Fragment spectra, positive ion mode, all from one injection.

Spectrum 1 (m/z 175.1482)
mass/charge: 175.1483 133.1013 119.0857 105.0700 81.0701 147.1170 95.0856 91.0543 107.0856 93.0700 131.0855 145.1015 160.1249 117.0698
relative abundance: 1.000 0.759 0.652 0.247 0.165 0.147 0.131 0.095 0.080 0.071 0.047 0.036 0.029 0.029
ann: [C13H19+ (precursor)] [C10H13+ (C3H6 lost)] [C9H11+ (C4H8 lost)] [C8H9+ (C5H10 lost)] [C6H9+ (C7H10 lost)] [C11H15+ (C2H4 lost)] [C7H11+ (C6H8 lost)] [C7H7+ (C6H12 lost)] [C8H11+ (C5H8 lost)] [C7H9+ (C6H10 lost)] [C10H11+ (C3H8 lost)] [C11H13+ (C2H6 lost)] - -
Best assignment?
The ion is C13H19+. Eluted at 598 s.
Possible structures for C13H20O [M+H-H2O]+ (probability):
2,5,5-trimethyl-1,3,6,7-tetrahydronaphthalen-2-ol, CC1(O)CC=C2C(=CCCC2(C)C)C1 (12%)
CC1=CC2=CC(O)CC(C)(C)C2CC1 (in silico) (3%)
not listed (85%)

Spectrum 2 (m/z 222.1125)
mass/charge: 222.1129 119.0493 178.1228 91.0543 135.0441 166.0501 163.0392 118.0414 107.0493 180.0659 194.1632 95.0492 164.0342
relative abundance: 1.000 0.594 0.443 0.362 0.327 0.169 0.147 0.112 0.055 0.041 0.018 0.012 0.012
ann: [C12H16NO3+ (precursor)] [C8H7O+ (C4H9NO2 lost)] [C11H16NO+ (CO2 lost)] [C7H7+ (C5H9NO3 lost)] [C8H7O2+ (C4H9NO lost)] [C8H8NO3+ (C4H8 lost)] [C9H7O3+ (C3H9N lost)] [C8H6O+•] [C7H7O+ (C5H9NO2 lost)] [C9H10NO3+ (C3H6 lost)] - - -
Annotation?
The ion is C12H16NO3+. Eluted at 601 s.

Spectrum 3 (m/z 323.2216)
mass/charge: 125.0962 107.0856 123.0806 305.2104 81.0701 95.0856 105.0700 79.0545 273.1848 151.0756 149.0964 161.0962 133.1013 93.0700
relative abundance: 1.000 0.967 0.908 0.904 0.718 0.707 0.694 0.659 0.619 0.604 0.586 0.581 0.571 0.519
ann: [C8H13O+ (C11H18O3 lost)] [C8H11+] [C8H11O+] [C19H29O3+ (H2O lost)] [C6H9+] [C7H11+] [C8H9+] [C6H7+] [C18H25O2+ (CH6O2 lost)] [C9H11O2+ (C10H20O2 lost)] [C10H13O+ (C9H18O3 lost)] [C11H13O+ (C8H18O3 lost)] [C10H13+ (C9H18O4 lost)] [C7H9+]
Identity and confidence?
The ion is C19H31O4+. Eluted at 602 s.

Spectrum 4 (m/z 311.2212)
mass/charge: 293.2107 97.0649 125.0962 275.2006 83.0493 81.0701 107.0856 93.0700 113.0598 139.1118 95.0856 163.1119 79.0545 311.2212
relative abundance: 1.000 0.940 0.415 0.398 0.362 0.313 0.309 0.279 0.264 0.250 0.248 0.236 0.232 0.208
ann: [C18H29O3+ (H2O lost)] [C6H9O+] [C8H13O+ (C10H18O3 lost)] [C18H27O2+ (2 H2O lost)] [C5H7O+] [C6H9+] [C8H11+] [C7H9+] [C6H9O2+ (C12H22O2 lost)] [C9H15O+ (C9H16O3 lost)] [C7H11+] [C11H15O+ (C7H16O3 lost)] [C6H7+] [C18H31O4+ (precursor)]
What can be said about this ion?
The ion is C18H31O4+. Eluted at 603 s.

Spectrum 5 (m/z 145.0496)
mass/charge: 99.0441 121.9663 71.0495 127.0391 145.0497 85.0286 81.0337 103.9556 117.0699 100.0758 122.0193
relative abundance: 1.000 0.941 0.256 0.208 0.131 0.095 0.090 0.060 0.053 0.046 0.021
ann: [C5H7O2+ (CH2O2 lost)] - [C4H7O+ (C2H2O3 lost)] [C6H7O3+ (H2O lost)] [C6H9O4+ (precursor)] [C4H5O2+ (C2H4O2 lost)] [C5H5O+ (CH2O2 + H2O lost)] - - - -
What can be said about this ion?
The ion is C6H9O4+. Eluted at 605 s.

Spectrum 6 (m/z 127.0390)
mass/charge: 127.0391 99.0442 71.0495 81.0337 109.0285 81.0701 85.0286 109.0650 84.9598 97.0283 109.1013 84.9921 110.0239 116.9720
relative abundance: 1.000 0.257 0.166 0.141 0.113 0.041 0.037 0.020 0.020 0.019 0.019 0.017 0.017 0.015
ann: [C6H7O3+ (precursor)] [C5H7O2+ (CO lost)] [C4H7O+ (C2O2 lost)] [C5H5O+ (CH2O2 lost)] [C6H5O2+ (H2O lost)] - [C4H5O2+ (C2H2O lost)] - - [C5H5O2+ (CH2O lost)] - [C3HO3+ (C3H6 lost)] - -
Identity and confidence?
The ion is C6H7O3+. Eluted at 606 s.

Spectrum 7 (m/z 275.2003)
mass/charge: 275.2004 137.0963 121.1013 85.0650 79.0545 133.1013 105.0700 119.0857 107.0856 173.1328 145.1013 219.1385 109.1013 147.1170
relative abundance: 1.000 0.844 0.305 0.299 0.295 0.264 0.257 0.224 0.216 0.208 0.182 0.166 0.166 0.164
ann: [C18H27O2+ (precursor)] [C9H13O+ (C9H14O lost)] [C9H13+ (C9H14O2 lost)] [C5H9O+ (C13H18O lost)] [C6H7+ (C12H20O2 lost)] [C10H13+ (C8H14O2 lost)] [C8H9+ (C10H18O2 lost)] [C9H11+ (C9H16O2 lost)] [C8H11+ (C10H16O2 lost)] [C13H17+ (C5H10O2 lost)] [C11H13+ (C7H14O2 lost)] [C14H19O2+ (C4H8 lost)] [C8H13+ (C10H14O2 lost)] [C11H15+ (C7H12O2 lost)]
Which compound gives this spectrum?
The ion is C18H27O2+. Eluted at 607 s.

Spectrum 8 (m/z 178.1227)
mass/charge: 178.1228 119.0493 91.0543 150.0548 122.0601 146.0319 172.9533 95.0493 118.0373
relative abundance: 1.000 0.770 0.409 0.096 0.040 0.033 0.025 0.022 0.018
ann: [C11H16NO+ (precursor)] [C8H7O+ (C3H9N lost)] [C7H7+ (C4H9NO lost)] - [C7H8NO+ (C4H8 lost)] - - - -
Best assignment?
The ion is C11H16NO+. Eluted at 607 s.

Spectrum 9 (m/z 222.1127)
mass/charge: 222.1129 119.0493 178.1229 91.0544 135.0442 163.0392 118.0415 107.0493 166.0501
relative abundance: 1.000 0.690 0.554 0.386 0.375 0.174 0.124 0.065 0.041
ann: [C12H16NO3+ (precursor)] [C8H7O+ (C4H9NO2 lost)] [C11H16NO+ (CO2 lost)] [C7H7+ (C5H9NO3 lost)] [C8H7O2+ (C4H9NO lost)] [C9H7O3+ (C3H9N lost)] [C8H6O+•] [C7H7O+ (C5H9NO2 lost)] [C8H8NO3+ (C4H8 lost)]
Best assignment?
The ion is C12H16NO3+. Eluted at 611 s.

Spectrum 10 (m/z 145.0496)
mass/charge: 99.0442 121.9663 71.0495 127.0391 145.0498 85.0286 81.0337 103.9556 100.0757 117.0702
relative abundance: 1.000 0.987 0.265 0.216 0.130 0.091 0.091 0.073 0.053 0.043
ann: [C5H7O2+ (CH2O2 lost)] - [C4H7O+ (C2H2O3 lost)] [C6H7O3+ (H2O lost)] [C6H9O4+ (precursor)] [C4H5O2+ (C2H4O2 lost)] [C5H5O+ (CH2O2 + H2O lost)] - - -
What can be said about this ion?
The ion is C6H9O4+. Eluted at 614 s.

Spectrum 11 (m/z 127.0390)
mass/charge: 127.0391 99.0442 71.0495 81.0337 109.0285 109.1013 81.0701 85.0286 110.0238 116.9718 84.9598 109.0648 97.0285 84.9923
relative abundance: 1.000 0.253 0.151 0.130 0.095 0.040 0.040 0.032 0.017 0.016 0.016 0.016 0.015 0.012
ann: [C6H7O3+ (precursor)] [C5H7O2+ (CO lost)] [C4H7O+ (C2O2 lost)] [C5H5O+ (CH2O2 lost)] [C6H5O2+ (H2O lost)] - - [C4H5O2+ (C2H2O lost)] - - - - [C5H5O2+ (CH2O lost)] [C3HO3+ (C3H6 lost)]
Which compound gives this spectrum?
The ion is C6H7O3+. Eluted at 615 s.

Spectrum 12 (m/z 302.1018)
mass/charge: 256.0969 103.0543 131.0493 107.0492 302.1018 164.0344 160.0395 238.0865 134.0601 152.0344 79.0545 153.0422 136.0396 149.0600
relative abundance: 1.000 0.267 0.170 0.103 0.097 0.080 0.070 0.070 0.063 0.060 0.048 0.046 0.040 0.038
ann: [C15H14NO3+ (CH2O2 lost)] [C8H7+ (C8H9NO5 lost)] [C9H7O+ (C7H9NO4 lost)] [C7H7O+ (C9H9NO4 lost)] [C16H16NO5+ (precursor)] [C8H6NO3+ (C8H10O2 lost)] [C9H6NO2+ (C7H10O3 lost)] [C15H12NO2+ (CH2O2 + H2O lost)] [C8H8NO+ (C8H8O4 lost)] [C7H6NO3+ (C9H10O2 lost)] [C6H7+] - - -
What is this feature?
Likely formula C16H15NO5 ([M+H]+, ion C16H16NO5+). Eluted at 616 s.
Possible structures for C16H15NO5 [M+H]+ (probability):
O=C(O)c1ccc(O)c(NC(Cc2ccccc2)C(=O)O)c1 (14%)
not listed (86%)

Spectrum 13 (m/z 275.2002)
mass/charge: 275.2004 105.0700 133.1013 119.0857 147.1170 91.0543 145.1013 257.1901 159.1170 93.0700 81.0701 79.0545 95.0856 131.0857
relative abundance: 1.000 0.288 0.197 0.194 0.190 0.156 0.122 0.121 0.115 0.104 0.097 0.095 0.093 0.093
ann: [C18H27O2+ (precursor)] [C8H9+ (C10H18O2 lost)] [C10H13+ (C8H14O2 lost)] [C9H11+ (C9H16O2 lost)] [C11H15+ (C7H12O2 lost)] [C7H7+ (C11H20O2 lost)] [C11H13+ (C7H14O2 lost)] [C18H25O+ (H2O lost)] [C12H15+ (C6H12O2 lost)] [C7H9+ (C11H18O2 lost)] [C6H9+ (C12H18O2 lost)] [C6H7+ (C12H20O2 lost)] [C7H11+ (C11H16O2 lost)] [C10H11+ (C8H16O2 lost)]
Best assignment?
The ion is C18H27O2+. Eluted at 616 s.

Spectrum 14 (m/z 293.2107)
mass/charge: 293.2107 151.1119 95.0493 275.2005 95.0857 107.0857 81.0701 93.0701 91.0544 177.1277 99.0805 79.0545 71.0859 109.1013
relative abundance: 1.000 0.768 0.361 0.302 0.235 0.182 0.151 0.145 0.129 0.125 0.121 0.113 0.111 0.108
ann: [C18H29O3+ (precursor)] [C10H15O+ (C8H14O2 lost)] [C6H7O+ (C12H22O2 lost)] [C18H27O2+ (H2O lost)] [C7H11+ (C11H18O3 lost)] [C8H11+ (C10H18O3 lost)] [C6H9+] [C7H9+] [C7H7+] [C12H17O+ (C6H12O2 lost)] [C6H11O+ (C12H18O2 lost)] [C6H7+] [C5H11+] [C8H13+ (C10H16O3 lost)]
Identity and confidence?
The ion is C18H29O3+. Eluted at 618 s.

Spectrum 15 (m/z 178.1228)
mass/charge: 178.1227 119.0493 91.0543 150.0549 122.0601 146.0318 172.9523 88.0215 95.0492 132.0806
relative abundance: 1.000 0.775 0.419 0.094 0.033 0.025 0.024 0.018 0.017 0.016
ann: [C11H16NO+ (precursor)] [C8H7O+ (C3H9N lost)] [C7H7+ (C4H9NO lost)] - [C7H8NO+ (C4H8 lost)] - - - - -
Which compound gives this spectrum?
The ion is C11H16NO+. Eluted at 619 s.

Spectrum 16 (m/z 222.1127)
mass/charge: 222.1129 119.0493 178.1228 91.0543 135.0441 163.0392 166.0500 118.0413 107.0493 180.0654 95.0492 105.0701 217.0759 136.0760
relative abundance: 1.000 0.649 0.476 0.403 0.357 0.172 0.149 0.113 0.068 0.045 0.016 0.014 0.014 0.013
ann: [C12H16NO3+ (precursor)] [C8H7O+ (C4H9NO2 lost)] [C11H16NO+ (CO2 lost)] [C7H7+ (C5H9NO3 lost)] [C8H7O2+ (C4H9NO lost)] [C9H7O3+ (C3H9N lost)] [C8H8NO3+ (C4H8 lost)] [C8H6O+•] [C7H7O+ (C5H9NO2 lost)] [C9H10NO3+ (C3H6 lost)] - - - -
What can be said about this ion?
The ion is C12H16NO3+. Eluted at 621 s.

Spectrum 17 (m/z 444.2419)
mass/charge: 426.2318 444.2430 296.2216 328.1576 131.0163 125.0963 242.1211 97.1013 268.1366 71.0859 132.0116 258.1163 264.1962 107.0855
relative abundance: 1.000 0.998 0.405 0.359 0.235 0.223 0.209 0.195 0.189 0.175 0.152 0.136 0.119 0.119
ann: [C22H36NO5S+ (H2O lost)] [C22H38NO6S+ (precursor)] [C17H30NO3+ (C5H8O3S lost)] [C16H26NO4S+ (C6H12O2 lost)] [C5H7O2S+] [C8H13O+] [C12H20NO2S+] [C7H13+] [C14H22NO2S+ (C8H16O4 lost)] [C5H11+] [C4H6NO2S+] [C12H20NO3S+ (C10H18O3 lost)] [C16H26NO2+ (C6H12O4S lost)] [C8H11+]
Annotation?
Likely formula C22H37NO6S ([M+H]+, ion C22H38NO6S+). Eluted at 622 s.

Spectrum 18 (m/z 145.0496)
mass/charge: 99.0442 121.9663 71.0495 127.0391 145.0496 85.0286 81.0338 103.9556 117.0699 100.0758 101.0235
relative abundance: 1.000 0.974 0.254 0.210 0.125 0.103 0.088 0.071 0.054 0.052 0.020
ann: [C5H7O2+ (CH2O2 lost)] - [C4H7O+ (C2H2O3 lost)] [C6H7O3+ (H2O lost)] [C6H9O4+ (precursor)] [C4H5O2+ (C2H4O2 lost)] [C5H5O+ (CH2O2 + H2O lost)] - - - -
Which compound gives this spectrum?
The ion is C6H9O4+. Eluted at 623 s.

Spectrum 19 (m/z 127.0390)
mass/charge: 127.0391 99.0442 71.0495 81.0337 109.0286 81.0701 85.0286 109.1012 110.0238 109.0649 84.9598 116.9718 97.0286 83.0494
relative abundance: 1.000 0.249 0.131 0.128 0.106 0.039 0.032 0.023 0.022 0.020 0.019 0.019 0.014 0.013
ann: [C6H7O3+ (precursor)] [C5H7O2+ (CO lost)] [C4H7O+ (C2O2 lost)] [C5H5O+ (CH2O2 lost)] [C6H5O2+ (H2O lost)] - [C4H5O2+ (C2H2O lost)] - - - - - [C5H5O2+ (CH2O lost)] [C5H7O+ (CO2 lost)]
Best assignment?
The ion is C6H7O3+. Eluted at 624 s.

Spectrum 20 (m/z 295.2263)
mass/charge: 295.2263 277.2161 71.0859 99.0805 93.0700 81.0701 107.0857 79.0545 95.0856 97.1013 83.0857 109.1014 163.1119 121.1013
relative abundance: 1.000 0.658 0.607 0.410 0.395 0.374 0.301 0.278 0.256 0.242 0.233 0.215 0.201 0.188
ann: [C18H31O3+ (precursor)] [C18H29O2+ (H2O lost)] [C5H11+] [C6H11O+ (C12H20O2 lost)] [C7H9+] [C6H9+] [C8H11+ (C10H20O3 lost)] [C6H7+] [C7H11+] [C7H13+ (C11H18O3 lost)] [C6H11+] [C8H13+ (C10H18O3 lost)] [C11H15O+ (C7H16O2 lost)] [C9H13+ (C9H18O3 lost)]
Best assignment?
The ion is C18H31O3+. Eluted at 626 s.

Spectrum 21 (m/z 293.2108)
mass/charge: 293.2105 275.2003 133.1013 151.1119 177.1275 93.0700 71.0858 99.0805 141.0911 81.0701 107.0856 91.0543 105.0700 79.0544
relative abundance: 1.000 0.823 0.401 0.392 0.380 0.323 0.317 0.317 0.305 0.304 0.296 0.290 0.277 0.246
ann: [C18H29O3+ (precursor)] [C18H27O2+ (H2O lost)] [C10H13+ (C8H16O3 lost)] [C10H15O+ (C8H14O2 lost)] [C12H17O+ (C6H12O2 lost)] [C7H9+] [C5H11+] [C6H11O+ (C12H18O2 lost)] [C8H13O2+ (C10H16O lost)] [C6H9+] [C8H11+ (C10H18O3 lost)] [C7H7+] [C8H9+ (C10H20O3 lost)] [C6H7+]
Which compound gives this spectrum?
The ion is C18H29O3+. Eluted at 627 s.

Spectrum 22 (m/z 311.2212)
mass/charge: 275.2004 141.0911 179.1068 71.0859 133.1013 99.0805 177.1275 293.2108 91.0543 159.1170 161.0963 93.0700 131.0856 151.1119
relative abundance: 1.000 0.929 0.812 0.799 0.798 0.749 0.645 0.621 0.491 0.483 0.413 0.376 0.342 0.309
ann: [C18H27O2+ (2 H2O lost)] - [C11H15O2+ (C7H16O2 lost)] [C5H11+] [C10H13+ (C8H18O4 lost)] [C6H11O+] [C12H17O+ (C6H14O3 lost)] [C18H29O3+ (H2O lost)] [C7H7+] [C12H15+ (C6H16O4 lost)] [C11H13O+ (C7H18O3 lost)] [C7H9+] [C10H11+ (C8H20O4 lost)] [C10H15O+ (C8H16O3 lost)]
Identity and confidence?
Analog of PGB1 (CCCCCC(O)C=CC1=C(CCCCCCC(=O)O)C(=O)CC1); mass difference -26.0157, -C2H2. Formula C18H30O4, [M+H]+. The link is tentative. Eluted at 628 s.

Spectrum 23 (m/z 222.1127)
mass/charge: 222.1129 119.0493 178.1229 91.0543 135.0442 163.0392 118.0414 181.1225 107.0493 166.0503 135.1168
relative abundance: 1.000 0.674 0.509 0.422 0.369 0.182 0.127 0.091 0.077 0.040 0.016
ann: [C12H16NO3+ (precursor)] [C8H7O+ (C4H9NO2 lost)] [C11H16NO+ (CO2 lost)] [C7H7+ (C5H9NO3 lost)] [C8H7O2+ (C4H9NO lost)] [C9H7O3+ (C3H9N lost)] [C8H6O+•] - [C7H7O+ (C5H9NO2 lost)] [C8H8NO3+ (C4H8 lost)] -
Identity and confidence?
The ion is C12H16NO3+. Eluted at 630 s.

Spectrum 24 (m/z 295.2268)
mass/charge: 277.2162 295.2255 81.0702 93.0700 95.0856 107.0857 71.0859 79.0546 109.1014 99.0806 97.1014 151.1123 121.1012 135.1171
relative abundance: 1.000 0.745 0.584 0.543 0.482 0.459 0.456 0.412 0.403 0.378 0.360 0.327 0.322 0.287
ann: [C18H29O2+ (H2O lost)] [C18H31O3+ (precursor)] [C6H9+] [C7H9+] [C7H11+] [C8H11+ (C10H20O3 lost)] [C5H11+] [C6H7+] [C8H13+ (C10H18O3 lost)] [C6H11O+ (C12H20O2 lost)] [C7H13+ (C11H18O3 lost)] [C10H15O+ (C8H16O2 lost)] [C9H13+ (C9H18O3 lost)] [C10H15+ (C8H16O3 lost)]
What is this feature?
The ion is C18H31O3+. Eluted at 636 s.

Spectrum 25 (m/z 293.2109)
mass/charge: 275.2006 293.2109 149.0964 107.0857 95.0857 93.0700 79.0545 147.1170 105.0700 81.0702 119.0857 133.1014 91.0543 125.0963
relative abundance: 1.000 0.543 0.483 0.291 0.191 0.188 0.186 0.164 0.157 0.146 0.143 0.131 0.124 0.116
ann: [C18H27O2+ (H2O lost)] [C18H29O3+ (precursor)] [C10H13O+ (C8H16O2 lost)] [C8H11+ (C10H18O3 lost)] [C7H11+ (C11H18O3 lost)] [C7H9+] [C6H7+] [C11H15+ (C7H14O3 lost)] [C8H9+ (C10H20O3 lost)] [C6H9+] [C9H11+ (C9H18O3 lost)] [C10H13+ (C8H16O3 lost)] [C7H7+] [C8H13O+ (C10H16O2 lost)]
Which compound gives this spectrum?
The ion is C18H29O3+. Eluted at 636 s.

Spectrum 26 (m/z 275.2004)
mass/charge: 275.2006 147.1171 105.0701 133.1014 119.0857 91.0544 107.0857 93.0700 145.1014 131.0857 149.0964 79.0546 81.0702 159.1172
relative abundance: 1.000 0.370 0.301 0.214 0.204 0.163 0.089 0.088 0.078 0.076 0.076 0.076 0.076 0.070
ann: [C18H27O2+ (precursor)] [C11H15+ (C7H12O2 lost)] [C8H9+ (C10H18O2 lost)] [C10H13+ (C8H14O2 lost)] [C9H11+ (C9H16O2 lost)] [C7H7+ (C11H20O2 lost)] [C8H11+ (C10H16O2 lost)] [C7H9+ (C11H18O2 lost)] [C11H13+ (C7H14O2 lost)] [C10H11+ (C8H16O2 lost)] [C10H13O+ (C8H14O lost)] [C6H7+ (C12H20O2 lost)] [C6H9+ (C12H18O2 lost)] [C12H15+ (C6H12O2 lost)]
Which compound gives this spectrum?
The ion is C18H27O2+. Eluted at 637 s.

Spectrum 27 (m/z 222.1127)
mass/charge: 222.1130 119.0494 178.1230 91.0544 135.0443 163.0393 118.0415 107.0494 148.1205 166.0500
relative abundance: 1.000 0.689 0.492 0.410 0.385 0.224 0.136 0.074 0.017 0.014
ann: [C12H16NO3+ (precursor)] [C8H7O+ (C4H9NO2 lost)] [C11H16NO+ (CO2 lost)] [C7H7+ (C5H9NO3 lost)] [C8H7O2+ (C4H9NO lost)] [C9H7O3+ (C3H9N lost)] [C8H6O+•] [C7H7O+ (C5H9NO2 lost)] - -
What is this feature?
The ion is C12H16NO3+. Eluted at 638 s.

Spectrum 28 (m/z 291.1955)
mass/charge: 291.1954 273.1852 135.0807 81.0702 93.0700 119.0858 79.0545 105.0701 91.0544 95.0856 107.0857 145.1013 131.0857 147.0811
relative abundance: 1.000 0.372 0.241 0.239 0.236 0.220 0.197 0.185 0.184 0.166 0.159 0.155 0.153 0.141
ann: [C18H27O3+ (precursor)] [C18H25O2+ (H2O lost)] [C9H11O+ (C9H16O2 lost)] [C6H9+] [C7H9+ (C11H18O3 lost)] [C9H11+ (C9H16O3 lost)] [C6H7+] [C8H9+ (C10H18O3 lost)] [C7H7+] [C7H11+ (C11H16O3 lost)] [C8H11+ (C10H16O3 lost)] [C11H13+ (C7H14O3 lost)] [C10H11+ (C8H16O3 lost)] [C10H11O+ (C8H16O2 lost)]
Best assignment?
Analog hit: FA 18:4+1O | CCC=CCC1C(=O)C=CC1CCCCCCCC(=O)O | [M+H-H2O]+ | delta +15.9949 | +O. That gives C18H27O3+. Suggests an extra oxygen (hydroxylated or oxidized form). The link is tentative. Eluted at 638 s.

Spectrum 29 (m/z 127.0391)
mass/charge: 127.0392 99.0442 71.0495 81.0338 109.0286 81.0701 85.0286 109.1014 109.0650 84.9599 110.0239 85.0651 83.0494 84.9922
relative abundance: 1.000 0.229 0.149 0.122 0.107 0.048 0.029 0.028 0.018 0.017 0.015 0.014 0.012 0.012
ann: [C6H7O3+ (precursor)] [C5H7O2+ (CO lost)] [C4H7O+ (C2O2 lost)] [C5H5O+ (CH2O2 lost)] [C6H5O2+ (H2O lost)] - [C4H5O2+ (C2H2O lost)] - - - - - [C5H7O+ (CO2 lost)] [C3HO3+ (C3H6 lost)]
Identity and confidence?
The ion is C6H7O3+. Eluted at 642 s.

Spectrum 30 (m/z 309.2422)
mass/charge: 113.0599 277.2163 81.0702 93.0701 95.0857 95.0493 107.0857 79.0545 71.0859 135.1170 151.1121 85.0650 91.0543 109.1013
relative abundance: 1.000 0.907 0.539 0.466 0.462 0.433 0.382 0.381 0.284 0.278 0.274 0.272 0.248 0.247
ann: - [C18H29O2+ (CH4O lost)] [C6H9+] [C7H9+] [C7H11+] [C6H7O+] [C8H11+] [C6H7+] [C5H11+] [C10H15+ (C9H18O3 lost)] [C10H15O+ (C9H18O2 lost)] [C5H9O+] [C7H7+] [C8H13+]
What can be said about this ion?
Level 3: related to FA 18:3;O, with +CH2 (+14.0157 Da). Likely C19H32O3, observed as [M+H]+. Treat the relationship as a lead only. Eluted at 643 s.

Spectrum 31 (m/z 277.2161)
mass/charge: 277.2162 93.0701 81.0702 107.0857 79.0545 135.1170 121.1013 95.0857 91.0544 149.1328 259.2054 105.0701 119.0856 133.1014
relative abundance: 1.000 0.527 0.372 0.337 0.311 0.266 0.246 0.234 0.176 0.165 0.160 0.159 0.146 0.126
ann: [C18H29O2+ (precursor)] [C7H9+ (C11H20O2 lost)] [C6H9+ (C12H20O2 lost)] [C8H11+ (C10H18O2 lost)] [C6H7+ (C12H22O2 lost)] [C10H15+ (C8H14O2 lost)] [C9H13+ (C9H16O2 lost)] [C7H11+ (C11H18O2 lost)] [C7H7+ (C11H22O2 lost)] [C11H17+ (C7H12O2 lost)] [C18H27O+ (H2O lost)] [C8H9+ (C10H20O2 lost)] [C9H11+ (C9H18O2 lost)] [C10H13+ (C8H16O2 lost)]
Which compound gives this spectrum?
The ion is C18H29O2+. Eluted at 645 s.

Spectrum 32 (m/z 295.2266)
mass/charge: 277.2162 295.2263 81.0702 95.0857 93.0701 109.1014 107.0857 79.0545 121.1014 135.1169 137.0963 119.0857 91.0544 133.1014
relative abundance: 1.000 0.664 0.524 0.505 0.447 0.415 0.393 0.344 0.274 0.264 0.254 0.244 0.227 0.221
ann: [C18H29O2+ (H2O lost)] [C18H31O3+ (precursor)] [C6H9+] [C7H11+] [C7H9+] [C8H13+ (C10H18O3 lost)] [C8H11+ (C10H20O3 lost)] [C6H7+] [C9H13+ (C9H18O3 lost)] [C10H15+ (C8H16O3 lost)] [C9H13O+ (C9H18O2 lost)] [C9H11+ (C9H20O3 lost)] [C7H7+] [C10H13+ (C8H18O3 lost)]
Annotation?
The ion is C18H31O3+. Eluted at 645 s.

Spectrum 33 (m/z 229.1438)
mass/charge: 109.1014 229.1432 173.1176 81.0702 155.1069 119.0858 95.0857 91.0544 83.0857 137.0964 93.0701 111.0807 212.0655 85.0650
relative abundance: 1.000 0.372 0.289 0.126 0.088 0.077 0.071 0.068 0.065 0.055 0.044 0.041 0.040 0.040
ann: [C8H13+ (C4H8O4 lost)] [C12H21O4+ (precursor)] [C9H17O3+ (C3H4O lost)] [C6H9+ (C6H12O4 lost)] [C9H15O2+ (C3H6O2 lost)] [C9H11+ (C3H10O4 lost)] [C7H11+ (C5H10O4 lost)] [C7H7+ (C5H14O4 lost)] [C6H11+ (C6H10O4 lost)] [C9H13O+ (C3H8O3 lost)] [C7H9+ (C5H12O4 lost)] [C7H11O+ (C5H10O3 lost)] - -
Identity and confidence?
Likely formula C12H20O4 ([M+H]+, ion C12H21O4+). Eluted at 646 s.

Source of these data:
Organism or sample type: Solanum lycopersicum
Acquired on: Q Exactive
Preparation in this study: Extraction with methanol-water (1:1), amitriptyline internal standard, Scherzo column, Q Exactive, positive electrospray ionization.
Material: Seed
Extract: methanol-water (1:1)
Method: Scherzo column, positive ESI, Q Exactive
Data set: Tomato Endophyte Positive Mode
Tags: Tomato, Endophyte
